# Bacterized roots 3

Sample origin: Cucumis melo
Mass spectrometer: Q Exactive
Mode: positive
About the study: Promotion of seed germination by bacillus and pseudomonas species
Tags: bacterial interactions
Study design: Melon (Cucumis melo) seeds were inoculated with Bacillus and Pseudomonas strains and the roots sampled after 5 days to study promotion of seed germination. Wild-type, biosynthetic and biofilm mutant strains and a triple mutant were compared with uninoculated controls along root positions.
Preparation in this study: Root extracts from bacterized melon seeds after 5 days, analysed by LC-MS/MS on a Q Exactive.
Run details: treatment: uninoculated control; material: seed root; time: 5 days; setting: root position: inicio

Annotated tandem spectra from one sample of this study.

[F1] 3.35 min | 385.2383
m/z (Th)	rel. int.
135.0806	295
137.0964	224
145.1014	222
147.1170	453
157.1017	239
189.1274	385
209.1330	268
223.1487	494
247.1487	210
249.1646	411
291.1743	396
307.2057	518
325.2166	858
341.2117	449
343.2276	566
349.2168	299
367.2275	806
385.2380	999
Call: Ion formula C24H33O4+; adduct and structure open. Class: Steroids and steroid derivatives.

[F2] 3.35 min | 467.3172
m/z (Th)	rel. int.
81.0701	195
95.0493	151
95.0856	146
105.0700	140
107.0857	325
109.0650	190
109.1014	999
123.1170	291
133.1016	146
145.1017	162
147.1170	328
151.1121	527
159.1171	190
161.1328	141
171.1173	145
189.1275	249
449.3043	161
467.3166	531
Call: Fragments: 189.1275 C13H17O+, 151.1121 C10H15O+, 147.1170 C11H15+, 123.1170 C9H15+, 109.1014 C8H13+, 107.0857 C8H11+. Ion formula C30H43O4+; adduct and structure open.

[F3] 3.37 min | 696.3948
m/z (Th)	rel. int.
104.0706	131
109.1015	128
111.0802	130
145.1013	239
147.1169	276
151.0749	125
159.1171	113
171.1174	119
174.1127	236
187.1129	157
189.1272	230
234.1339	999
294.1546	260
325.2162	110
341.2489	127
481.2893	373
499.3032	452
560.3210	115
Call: Ion formula C36H58NO12+; adduct and structure open.

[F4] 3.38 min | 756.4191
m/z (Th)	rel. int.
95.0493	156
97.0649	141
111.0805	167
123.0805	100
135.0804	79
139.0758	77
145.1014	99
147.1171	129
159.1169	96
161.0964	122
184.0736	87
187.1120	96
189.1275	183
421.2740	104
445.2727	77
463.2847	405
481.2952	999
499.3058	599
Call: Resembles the [M+NH4]+ spectrum of Cucurbitacin B 2-O-beta-D-glucoside (CC(=O)OC(C)(C)C=CC(=O)C(C)(O)C1C(O)CC2(C)C3CC=C4C(CC(OC5OC(CO)C(O)C(O)C5O)C(=O)C4(C)C)C3(C)C(=O)CC12C, m/z 738.4059); the precursor differs by +H2O. Ion formula C38H62NO14+. The scaffold is a hypothesis.

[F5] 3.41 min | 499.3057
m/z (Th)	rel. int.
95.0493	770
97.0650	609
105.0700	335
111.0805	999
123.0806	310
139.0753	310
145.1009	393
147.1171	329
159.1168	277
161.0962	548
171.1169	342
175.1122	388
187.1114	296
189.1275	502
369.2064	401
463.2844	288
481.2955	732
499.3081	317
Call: Ion formula C30H43O6+; adduct and structure open. Class: Steroids and steroid derivatives.

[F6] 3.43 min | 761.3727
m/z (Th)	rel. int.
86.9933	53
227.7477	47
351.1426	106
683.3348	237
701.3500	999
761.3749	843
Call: C38H58NaO14+; most likely C38H58O14 as [M+Na]+. No structure assigned. Class: Steroids and steroid derivatives.
Possible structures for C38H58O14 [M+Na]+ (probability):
- CC(=O)OC(C)(C)C=CC(=O)C(C)(O)C1C(O)CC2(C)C3C(O)C=C4C(CC(OC5OC(CO)C(O)C(O)C5O)C(O)C4(C)C)C3(C)C(=O)CC12C (in silico), p=10%
- not listed, p=90%

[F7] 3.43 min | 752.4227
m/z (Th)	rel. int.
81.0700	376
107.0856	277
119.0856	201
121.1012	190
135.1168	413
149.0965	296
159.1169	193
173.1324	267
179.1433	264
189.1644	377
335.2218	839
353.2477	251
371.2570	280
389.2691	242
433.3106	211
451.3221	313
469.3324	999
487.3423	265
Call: C39H62NO13+; most likely C39H58O13 as [M+NH4]+. No structure assigned.

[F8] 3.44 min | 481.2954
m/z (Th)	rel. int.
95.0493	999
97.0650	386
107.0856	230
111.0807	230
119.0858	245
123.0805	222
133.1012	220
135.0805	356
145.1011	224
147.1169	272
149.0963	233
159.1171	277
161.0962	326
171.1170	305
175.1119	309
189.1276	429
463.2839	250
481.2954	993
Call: Ion formula C30H41O5+; adduct and structure open. Class: Steroids and steroid derivatives.

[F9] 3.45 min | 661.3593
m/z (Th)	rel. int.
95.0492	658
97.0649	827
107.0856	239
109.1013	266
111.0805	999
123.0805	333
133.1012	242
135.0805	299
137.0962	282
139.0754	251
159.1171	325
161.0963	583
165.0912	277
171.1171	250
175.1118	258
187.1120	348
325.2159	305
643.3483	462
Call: Main product ions: 111.0805 C7H11O+, 97.0649 C6H9O+. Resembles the [M+H-H2O]+ spectrum of 3-Epi-Isocucurbitacin D (CC(C)(O)C=CC(=O)C(C)(O)C1C(O)CC2(C)C3CC=C4C(CC(=O)C(O)C4(C)C)C3(C)C(=O)CC12C, m/z 499.3054); the precursor differs by +C6H10O5. That gives C36H53O11+. Most simply a hexose added (glycoside), position undetermined. Treat the relationship as a lead only.

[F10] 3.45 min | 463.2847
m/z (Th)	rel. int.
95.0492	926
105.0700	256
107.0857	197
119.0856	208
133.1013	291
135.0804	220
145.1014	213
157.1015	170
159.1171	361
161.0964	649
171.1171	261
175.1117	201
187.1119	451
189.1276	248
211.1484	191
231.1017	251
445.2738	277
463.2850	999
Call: Main product ions: 187.1119 C13H15O+, 161.0964 C11H13O+, 95.0492 C6H7O+. Ion formula C30H39O4+; adduct and structure open.

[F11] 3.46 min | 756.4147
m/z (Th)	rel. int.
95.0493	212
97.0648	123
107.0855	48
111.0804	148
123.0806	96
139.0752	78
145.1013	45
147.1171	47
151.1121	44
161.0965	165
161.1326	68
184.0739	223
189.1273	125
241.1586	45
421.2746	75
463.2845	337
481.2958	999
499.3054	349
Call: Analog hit: Cucurbitacin B 2-O-beta-D-glucoside | CC(=O)OC(C)(C)C=CC(=O)C(C)(O)C1C(O)CC2(C)C3CC=C4C(CC(OC5OC(CO)C(O)C(O)C5O)C(=O)C4(C)C)C3(C)C(=O)CC12C | [M+NH4]+ | delta +18.0106 | +H2O. Ion formula C38H62NO14+. The link is tentative.

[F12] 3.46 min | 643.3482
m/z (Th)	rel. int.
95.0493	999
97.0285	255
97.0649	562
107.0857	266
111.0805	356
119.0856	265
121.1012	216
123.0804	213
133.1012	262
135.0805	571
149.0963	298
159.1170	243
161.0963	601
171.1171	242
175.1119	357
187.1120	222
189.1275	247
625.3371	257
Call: Ion formula C36H51O10+; adduct and structure open. Class: Steroids and steroid derivatives.

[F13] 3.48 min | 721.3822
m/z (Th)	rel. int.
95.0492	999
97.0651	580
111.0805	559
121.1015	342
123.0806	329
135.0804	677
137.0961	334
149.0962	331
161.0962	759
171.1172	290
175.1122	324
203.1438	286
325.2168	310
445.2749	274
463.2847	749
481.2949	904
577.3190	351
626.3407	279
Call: Tentative: Cucurbitacin B 2-O-beta-D-glucoside (C38H56O13, [M+H]+), C(O)C1OC(OC2CC3C(=CCC4C3(C)C(=O)CC3(C)C(C(C)(O)C(=O)C=CC(C)(C)OC(C)=O)C(O)CC43C)C(C)(C)C2=O)C(O)C(O)C1O, or a close isomer. Class: Lipids and lipid-like molecules / Steroids and steroid derivatives.

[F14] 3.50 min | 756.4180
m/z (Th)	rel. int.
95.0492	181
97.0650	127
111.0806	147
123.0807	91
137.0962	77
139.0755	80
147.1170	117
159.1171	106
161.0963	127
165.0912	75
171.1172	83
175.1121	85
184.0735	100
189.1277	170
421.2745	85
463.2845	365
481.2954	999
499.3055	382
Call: Main product ions: 499.3055 C30H43O6+, 189.1277 C13H17O+, 111.0806 C7H11O+, 95.0492 C6H7O+. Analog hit: Cucurbitacin B 2-O-beta-D-glucoside | CC(=O)OC(C)(C)C=CC(=O)C(C)(O)C1C(O)CC2(C)C3CC=C4C(CC(OC5OC(CO)C(O)C(O)C5O)C(=O)C4(C)C)C3(C)C(=O)CC12C | [M+NH4]+ | delta +18.0106 | +H2O. Ion formula C38H62NO14+. The scaffold is a hypothesis.

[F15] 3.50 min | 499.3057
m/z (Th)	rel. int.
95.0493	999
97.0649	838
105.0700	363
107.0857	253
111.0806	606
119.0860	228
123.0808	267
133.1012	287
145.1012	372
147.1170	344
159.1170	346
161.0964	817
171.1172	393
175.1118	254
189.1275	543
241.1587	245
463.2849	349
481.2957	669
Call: Ion formula C30H43O6+; adduct and structure open. Class: Steroids and steroid derivatives.

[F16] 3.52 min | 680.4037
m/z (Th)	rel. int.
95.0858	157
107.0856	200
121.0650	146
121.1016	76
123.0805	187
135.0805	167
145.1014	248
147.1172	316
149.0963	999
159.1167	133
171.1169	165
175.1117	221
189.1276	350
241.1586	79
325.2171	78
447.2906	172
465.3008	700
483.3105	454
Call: C36H58NO11+; most likely C36H54O11 as [M+NH4]+. No structure assigned. Class: Steroids and steroid derivatives.

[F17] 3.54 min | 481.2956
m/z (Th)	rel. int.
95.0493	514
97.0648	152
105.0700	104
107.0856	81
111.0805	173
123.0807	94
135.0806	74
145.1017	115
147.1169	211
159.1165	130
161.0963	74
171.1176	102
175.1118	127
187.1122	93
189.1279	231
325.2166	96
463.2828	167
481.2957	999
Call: Fragments: 189.1279 C13H17O+, 147.1169 C11H15+, 111.0805 C7H11O+, 95.0493 C6H7O+. Ion formula C30H41O5+; adduct and structure open. Class: Steroids and steroid derivatives.

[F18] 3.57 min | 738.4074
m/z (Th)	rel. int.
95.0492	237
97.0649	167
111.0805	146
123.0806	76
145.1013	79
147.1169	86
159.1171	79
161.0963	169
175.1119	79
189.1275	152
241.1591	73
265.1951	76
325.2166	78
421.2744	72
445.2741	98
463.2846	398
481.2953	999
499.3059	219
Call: Fragments: 481.2953 C30H41O5+, 189.1275 C13H17O+, 161.0963 C11H13O+, 111.0805 C7H11O+, 97.0649 C6H9O+, 95.0492 C6H7O+. C38H56O13, seen as [M+NH4]+. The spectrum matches Cucurbitacin B 2-O-beta-D-glucoside, CC(=O)OC(C)(C)C=CC(=O)C(C)(O)C1C(O)CC2(C)C3CC=C4C(CC(OC5OC(CO)C(O)C(O)C5O)C(=O)C4(C)C)C3(C)C(=O)CC12C (MSI level 2). A positional isomer or stereoisomer could give the same spectrum. (Steroids and steroid derivatives)

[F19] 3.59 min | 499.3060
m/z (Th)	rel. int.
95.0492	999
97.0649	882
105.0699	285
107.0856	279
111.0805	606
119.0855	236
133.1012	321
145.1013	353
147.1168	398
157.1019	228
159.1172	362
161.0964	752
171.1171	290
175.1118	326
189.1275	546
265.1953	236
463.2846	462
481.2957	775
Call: Ion formula C30H43O6+; adduct and structure open. Class: Steroids and steroid derivatives.

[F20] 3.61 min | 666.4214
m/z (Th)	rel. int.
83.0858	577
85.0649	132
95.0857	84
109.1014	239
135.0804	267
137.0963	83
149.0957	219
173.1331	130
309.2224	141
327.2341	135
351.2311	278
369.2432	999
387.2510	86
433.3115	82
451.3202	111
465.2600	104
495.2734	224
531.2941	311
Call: C36H60NO10+; most likely C36H56O10 as [M+NH4]+. No structure assigned. Class: Steroids and steroid derivatives.

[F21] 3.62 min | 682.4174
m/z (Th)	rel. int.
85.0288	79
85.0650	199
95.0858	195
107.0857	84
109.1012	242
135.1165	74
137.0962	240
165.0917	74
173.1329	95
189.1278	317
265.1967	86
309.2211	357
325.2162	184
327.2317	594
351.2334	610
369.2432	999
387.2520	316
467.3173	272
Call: C36H60NO11+; most likely C36H56O11 as [M+NH4]+. No structure assigned. Class: Steroids and steroid derivatives.

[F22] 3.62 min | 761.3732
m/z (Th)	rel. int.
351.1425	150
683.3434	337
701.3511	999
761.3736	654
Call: C38H58NaO14+; most likely C38H58O14 as [M+Na]+. No structure assigned. Class: Steroids and steroid derivatives.
Possible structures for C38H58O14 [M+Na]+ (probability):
- CC(=O)OC(C)(C)C=CC(=O)C(C)(O)C1C(O)CC2(C)C3C(O)C=C4C(CC(OC5OC(CO)C(O)C(O)C5O)C(O)C4(C)C)C3(C)C(=O)CC12C (in silico), p=10%
- not listed, p=90%

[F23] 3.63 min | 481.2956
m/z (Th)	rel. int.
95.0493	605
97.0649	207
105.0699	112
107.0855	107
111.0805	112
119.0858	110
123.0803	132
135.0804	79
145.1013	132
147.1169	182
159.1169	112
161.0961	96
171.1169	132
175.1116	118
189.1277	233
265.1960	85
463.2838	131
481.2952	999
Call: Ion formula C30H41O5+; adduct and structure open. Class: Steroids and steroid derivatives.

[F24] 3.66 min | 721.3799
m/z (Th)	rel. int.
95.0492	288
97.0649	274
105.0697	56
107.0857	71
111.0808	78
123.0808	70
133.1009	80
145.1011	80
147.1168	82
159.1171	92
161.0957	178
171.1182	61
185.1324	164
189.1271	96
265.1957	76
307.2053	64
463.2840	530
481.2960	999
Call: C38H56O13, [M+H]+: Cucurbitacin B 2-O-beta-D-glucoside or an isomer (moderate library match). CC(=O)OC(C)(C)C=CC(=O)C(C)(O)C1C(O)CC2(C)C3CC=C4C(CC(OC5OC(CO)C(O)C(O)C5O)C(=O)C4(C)C)C3(C)C(=O)CC12C. Compound class: Lipids and lipid-like molecules / Steroids and steroid derivatives.

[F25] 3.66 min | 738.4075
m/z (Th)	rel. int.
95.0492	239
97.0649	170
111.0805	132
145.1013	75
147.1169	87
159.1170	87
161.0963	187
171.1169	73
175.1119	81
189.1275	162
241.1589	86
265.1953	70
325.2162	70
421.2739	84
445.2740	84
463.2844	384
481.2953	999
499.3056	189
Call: Fragment formulas: 481.2953 C30H41O5+, 161.0963 C11H13O+, 95.0492 C6H7O+. Putatively Cucurbitacin B 2-O-beta-D-glucoside (C38H56O13, [M+NH4]+): CC(=O)OC(C)(C)C=CC(=O)C(C)(O)C1C(O)CC2(C)C3CC=C4C(CC(OC5OC(CO)C(O)C(O)C5O)C(=O)C4(C)C)C3(C)C(=O)CC12C No standard was run, so an isomer is possible. Compound class: Lipids and lipid-like molecules / Steroids and steroid derivatives.

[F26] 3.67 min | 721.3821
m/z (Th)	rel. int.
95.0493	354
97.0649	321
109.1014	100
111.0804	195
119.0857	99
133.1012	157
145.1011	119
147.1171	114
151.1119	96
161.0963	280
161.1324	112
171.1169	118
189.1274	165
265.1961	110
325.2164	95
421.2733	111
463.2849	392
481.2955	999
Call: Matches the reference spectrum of Cucurbitacin B 2-O-beta-D-glucoside. Formula C38H56O13, ion [M+H]+, structure CC(=O)OC(C)(C)C=CC(=O)C(C)(O)C1C(O)CC2(C)C3CC=C4C(CC(OC5OC(CO)C(O)C(O)C5O)C(=O)C4(C)C)C3(C)C(=O)CC12C. Stereochemistry is not determined. Compound class: Steroids and steroid derivatives.

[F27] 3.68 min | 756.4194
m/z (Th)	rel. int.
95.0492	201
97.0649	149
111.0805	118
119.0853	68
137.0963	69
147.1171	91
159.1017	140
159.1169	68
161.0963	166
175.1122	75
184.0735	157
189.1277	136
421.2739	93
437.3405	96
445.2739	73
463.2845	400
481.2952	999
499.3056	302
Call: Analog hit: Cucurbitacin B 2-O-beta-D-glucoside | CC(=O)OC(C)(C)C=CC(=O)C(C)(O)C1C(O)CC2(C)C3CC=C4C(CC(OC5OC(CO)C(O)C(O)C5O)C(=O)C4(C)C)C3(C)C(=O)CC12C | [M+NH4]+ | delta +18.0106 | +H2O. Ion formula C38H62NO14+. Treat the relationship as a lead only.

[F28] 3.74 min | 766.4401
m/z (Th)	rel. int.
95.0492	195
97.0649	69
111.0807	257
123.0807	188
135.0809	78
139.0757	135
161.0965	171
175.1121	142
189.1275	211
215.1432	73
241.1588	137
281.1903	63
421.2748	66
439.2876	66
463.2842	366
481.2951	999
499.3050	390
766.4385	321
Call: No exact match. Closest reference: Cucurbitacin B 2-O-beta-D-glucoside, CC(=O)OC(C)(C)C=CC(=O)C(C)(O)C1C(O)CC2(C)C3CC=C4C(CC(OC5OC(CO)C(O)C(O)C5O)C(=O)C4(C)C)C3(C)C(=O)CC12C ([M+NH4]+ 738.4059), shifted by +28.0313 (+C2H4). So [M+NH4]+ of C40H60O13. The link is tentative.

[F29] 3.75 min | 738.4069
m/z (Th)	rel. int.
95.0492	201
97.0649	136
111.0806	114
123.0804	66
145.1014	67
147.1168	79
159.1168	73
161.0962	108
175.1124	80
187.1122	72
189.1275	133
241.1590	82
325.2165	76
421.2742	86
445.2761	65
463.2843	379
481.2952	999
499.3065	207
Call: Main product ions: 481.2952 C30H41O5+, 97.0649 C6H9O+, 95.0492 C6H7O+. Level 2: Cucurbitacin B 2-O-beta-D-glucoside | C38H56O13 | [M+NH4]+ | C12(C)C(=O)CC3(C)C(C(C)(O)C(=O)C=CC(C)(C)OC(C)=O)C(O)CC3(C)C1CC=C1C2CC(OC2OC(CO)C(O)C(O)C2O)C(=O)C1(C)C A positional isomer or stereoisomer could give the same spectrum. Belongs to Lipids and lipid-like molecules > Steroids and steroid derivatives.
